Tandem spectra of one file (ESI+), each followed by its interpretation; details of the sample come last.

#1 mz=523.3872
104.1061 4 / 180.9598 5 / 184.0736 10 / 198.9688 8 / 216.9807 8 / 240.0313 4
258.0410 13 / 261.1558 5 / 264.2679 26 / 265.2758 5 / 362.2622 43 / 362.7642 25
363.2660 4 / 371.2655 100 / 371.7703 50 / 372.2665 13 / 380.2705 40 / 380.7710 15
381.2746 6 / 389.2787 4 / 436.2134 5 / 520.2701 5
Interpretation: No annotation. Eluted at 476 s.

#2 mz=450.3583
67.0560 4 / 81.0693 7 C6H9+ / 85.0288 49 C4H5O2+ / 86.0310 3 / 95.0861 11 C7H11+ / 107.0854 4 C8H11+
109.1016 8 C8H13+ / 121.1023 5 C9H13+ / 123.0810 3 C8H11O+ / 123.1180 4 C9H15+ / 133.1002 5 / 137.1355 4
144.1032 14 C7H14NO2+ / 145.1026 4 C11H13+ / 293.1760 4 C17H25O4+ (loss of C10H23N) / 307.1907 3 C18H27O4+ (loss of C9H21N) / 391.2791 4 / 405.1660 3
419.1762 4 / 420.1876 3 / 450.3580 100 precursor
Interpretation: The ion is C27H48NO4+. Class: Fatty Acyls. (p = 1.00). Eluted at 407 s.

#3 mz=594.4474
86.0974 3 / 104.1072 31 C5H14NO+ / 105.1096 2 / 124.9991 2 / 184.0742 100 C5H15NO4P+ / 185.0773 6
258.1122 3 / 411.3819 4 / 576.4366 4 / 577.4372 3 / 592.4739 2 / 594.4506 33 precursor
Interpretation: [M+H]+ of LPC 23:0, C31H64NO7P (rule-based lipid annotation). Branching and the place of the chain on the backbone are not determined. Eluted at 526 s.

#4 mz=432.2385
107.0853 17 C8H11+ / 119.0861 100 C9H11+ / 120.0890 14 / 133.0662 14 C9H9O+ / 135.0815 47 C9H11O+ / 136.0818 5
143.0029 5 / 144.0262 7 / 153.0321 15 / 161.0965 5 C11H13O+ / 166.0387 21 / 169.0520 4
175.0462 15 / 178.0571 7 / 185.0124 6 / 203.0221 8 / 211.0636 5 / 221.0344 4
233.0757 16 / 236.0916 5 C12H14NO4+ (loss of C12H20O2) / 277.0780 5 / 300.1140 4
Interpretation: The ion is C24H34NO6+. (p = 0.99). Eluted at 350 s.

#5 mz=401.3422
81.0706 15 C6H9+ / 95.0861 8 C7H11+ / 107.0862 8 C8H11+ / 109.1000 8 / 133.1026 6 C10H13+ / 135.1180 13 C10H15+
145.1022 7 C11H13+ / 147.1179 8 C11H15+ / 157.1011 11 C12H13+ / 159.1157 8 / 161.1329 8 / 171.1180 6 C13H15+
173.1332 6 C13H17+ / 175.1123 18 C12H15O+ / 184.0755 7 / 201.1306 8 / 239.1826 6 / 247.2443 6 C18H31+ (loss of C9H14O2)
365.3197 13 C27H41+ (loss of 2 H2O) / 383.3330 25 C27H43O+ (loss of H2O) / 384.3376 8 / 401.3427 100 precursor
Interpretation: [M+H]+ of C27H44O2. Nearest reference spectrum 7-Oxocholesterol, CC(C)CCCC(C)C1CCC2C3C(=O)C=C4CC(O)CCC4(C)C3CCC12C; the fit is partial, so an isomer is as likely. The spectrum does not separate it from Calcidiol (C=C1CCC(O)CC1=CC=C1CCCC2(C)C1CCC2C(C)CCCC(C)(C)O). Eluted at 531 s.

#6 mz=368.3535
104.1093 6 / 118.9205 5 / 136.9319 5 / 139.0319 3 / 154.9415 3 / 162.9498 10
172.9547 3 / 180.9582 13 / 184.0743 8 / 198.9680 21 / 216.9787 18 / 253.1425 3
258.0416 9 / 264.2697 13 C18H34N+ (loss of C5H12O2) / 276.0592 4 / 309.2801 100 C20H37O2+ (loss of C3H9N) / 310.2832 25 / 362.2649 11
368.3544 12 precursor
Interpretation: The ion is C23H46NO2+. (p = 0.91). Eluted at 438 s.

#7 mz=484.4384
85.0284 71 C4H5O2+ / 425.3638 19 C26H49O4+ (loss of C3H9N) / 481.5556 14 / 484.4403 100 precursor
Interpretation: The ion is C29H58NO4+. Class: Fatty Acyls. (p = 0.95). Eluted at 538 s.

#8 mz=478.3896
81.0686 5 / 85.0286 39 C4H5O2+ / 95.0855 11 C7H11+ / 109.1011 8 C8H13+ / 123.1155 6 / 144.1025 12 C7H14NO2+
184.0741 10 C9H12O4+• / 228.9795 4 / 264.2703 7 C18H34N+ / 362.7664 4 / 478.3890 100 precursor
Interpretation: The ion is C29H52NO4+. (p = 1.00). Eluted at 440 s.

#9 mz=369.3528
81.0698 18 C6H9+ / 93.0714 17 / 95.0859 41 C7H11+ / 105.0707 24 C8H9+ / 107.0859 26 C8H11+ / 109.1018 42 C8H13+
119.0876 13 / 121.1022 20 C9H13+ / 123.1174 19 C9H15+ / 133.1008 33 C10H13+ / 135.1175 36 C10H15+ / 147.1166 100 C11H15+
148.1207 12 / 149.1333 24 C11H17+ / 159.1163 12 C12H15+ / 161.1337 69 C12H17+ / 175.1497 30 C13H19+ (loss of C14H26) / 201.1668 17
203.1805 14 C15H23+ (loss of C12H22) / 215.1805 18 C16H23+ (loss of C11H22) / 217.2005 13 / 369.3509 41 precursor
Interpretation: The ion is C27H45+. Class: Steroids and steroid derivatives. (p = 1.00). Eluted at 629 s.

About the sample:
Species: Mus musculus
Instrument: impact
Preparation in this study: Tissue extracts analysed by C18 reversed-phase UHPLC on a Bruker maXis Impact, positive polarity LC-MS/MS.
Method: C18 RP-UHPLC positive maXis Impact
Material: vagina
Keywords: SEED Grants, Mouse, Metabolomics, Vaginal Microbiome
